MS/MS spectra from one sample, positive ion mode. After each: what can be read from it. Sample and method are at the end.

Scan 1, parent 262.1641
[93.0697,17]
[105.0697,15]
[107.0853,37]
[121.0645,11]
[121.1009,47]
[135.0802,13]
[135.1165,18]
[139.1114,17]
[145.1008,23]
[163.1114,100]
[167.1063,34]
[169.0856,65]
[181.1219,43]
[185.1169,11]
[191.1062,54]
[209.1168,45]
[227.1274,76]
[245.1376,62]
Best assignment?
Likely formula C12H20O5 ([M+NH4]+, ion C12H24NO5+). Elutes at 2.6 min.
Peak assignments: 93.0697 C7H9+ (C5H15NO5 lost); 105.0697 C8H9+ (C4H15NO5 lost); 107.0853 C8H11+ (C4H13NO5 lost); 121.0645 C8H9O+ (C4H15NO4 lost); 121.1009 C9H13+ (C3H11NO5 lost); 135.0802 C9H11O+ (C3H13NO4 lost); 135.1165 C10H15+ (C2H9NO5 lost); 139.1114 C9H15O+ (C3H9NO4 lost); 145.1008 C11H13+ (CH11NO5 lost); 163.1114 C11H15O+ (CH9NO4 lost); 167.1063 C10H15O2+ (C2H9NO3 lost); 169.0856 C9H13O3+ (C3H11NO2 lost); 181.1219 C11H17O2+ (CH7NO3 lost); 185.1169 C10H17O3+ (C2H7NO2 lost); 191.1062 C12H15O2+ (H9NO3 lost); 209.1168 C12H17O3+ (2 H2O + NH3 lost); 227.1274 C12H19O4+ (H2O + NH3 lost); 245.1376 C12H21O5+ (NH3 lost)

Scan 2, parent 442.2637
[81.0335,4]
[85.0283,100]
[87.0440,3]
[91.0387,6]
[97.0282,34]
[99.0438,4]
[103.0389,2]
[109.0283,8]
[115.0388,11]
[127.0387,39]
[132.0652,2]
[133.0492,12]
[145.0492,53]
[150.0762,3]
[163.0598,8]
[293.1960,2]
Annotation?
2-octoxy-6-[[(2S,3R,4S,5R)-3,4,5-trihydroxyoxan-2-yl]oxymethyl]oxane-3,4,5-triol, C19H36O10, [M+NH4]+, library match (level 2). SMILES CCCCCCCCOC1OC(COC2OCC(O)C(O)C2O)C(O)C(O)C1O Isomers are not excluded. Class: Lipids and lipid-like molecules / Fatty Acyls. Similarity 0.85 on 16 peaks. Elutes at 2.8 min.
Peak assignments: 81.0335 C5H5O+; 85.0283 C4H5O2+; 87.0440 C4H7O2+; 91.0387 C3H7O3+; 97.0282 C5H5O2+; 99.0438 C5H7O2+; 103.0389 C4H7O3+; 109.0283 C6H5O2+; 115.0388 C5H7O3+; 127.0387 C6H7O3+; 133.0492 C5H9O4+; 145.0492 C6H9O4+; 150.0762 C5H12NO4+; 163.0598 C6H11O5+

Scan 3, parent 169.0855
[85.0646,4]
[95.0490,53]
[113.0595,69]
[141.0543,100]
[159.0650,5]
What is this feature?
The ion is C9H13O3+. Elutes at 2.8 min.
Peak assignments: 95.0490 C6H7O+ (C3H6O2 lost); 113.0595 C6H9O2+ (C3H4O lost); 141.0543 C7H9O3+ (C2H4 lost)

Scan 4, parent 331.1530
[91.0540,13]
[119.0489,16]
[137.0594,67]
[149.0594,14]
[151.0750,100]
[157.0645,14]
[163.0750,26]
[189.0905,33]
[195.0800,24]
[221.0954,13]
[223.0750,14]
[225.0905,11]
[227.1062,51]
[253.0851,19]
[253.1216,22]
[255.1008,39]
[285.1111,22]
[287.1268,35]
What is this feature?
The ion is C19H23O5+. Elutes at 2.8 min.
Peak assignments: 91.0540 C7H7+; 119.0489 C8H7O+; 137.0594 C8H9O2+ (C11H14O3 lost); 149.0594 C9H9O2+ (C10H14O3 lost); 151.0750 C9H11O2+ (C10H12O3 lost); 157.0645 C11H9O+ (C8H14O4 lost); 163.0750 C10H11O2+ (C9H12O3 lost); 189.0905 C12H13O2+ (C7H10O3 lost); 195.0800 C14H11O+ (C5H12O4 lost); 221.0954 C16H13O+ (C3H10O4 lost); 225.0905 C15H13O2+ (C4H10O3 lost); 227.1062 C15H15O2+ (C4H8O3 lost); 253.0851 C16H13O3+ (C3H10O2 lost); 253.1216 C17H17O2+ (C2H6O3 lost); 255.1008 C16H15O3+ (C3H8O2 lost); 285.1111 C17H17O4+ (C2H6O lost); 287.1268 C17H19O4+ (C2H4O lost)

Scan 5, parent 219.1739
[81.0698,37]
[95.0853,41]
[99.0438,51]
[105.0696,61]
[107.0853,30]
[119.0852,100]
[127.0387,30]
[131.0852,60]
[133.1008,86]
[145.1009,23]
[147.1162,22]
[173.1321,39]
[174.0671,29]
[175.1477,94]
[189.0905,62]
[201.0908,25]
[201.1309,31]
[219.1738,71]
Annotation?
The ion is C15H23O+. Elutes at 2.8 min.
Peak assignments: 81.0698 C6H9+ (C9H14O lost); 95.0853 C7H11+ (C8H12O lost); 105.0696 C8H9+ (C7H14O lost); 107.0853 C8H11+ (C7H12O lost); 119.0852 C9H11+ (C6H12O lost); 131.0852 C10H11+ (C5H12O lost); 133.1008 C10H13+ (C5H10O lost); 145.1009 C11H13+ (C4H10O lost); 147.1162 C11H15+ (C4H8O lost); 173.1321 C13H17+ (C2H6O lost); 175.1477 C13H19+ (C2H4O lost); 219.1738 precursor

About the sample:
Instrument: Q Exactive
Material: wine stain extract
Method: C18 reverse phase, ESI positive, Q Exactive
Extract: methanol-water (1:1)
Run type: standard
Title: phase2 1000 teeth
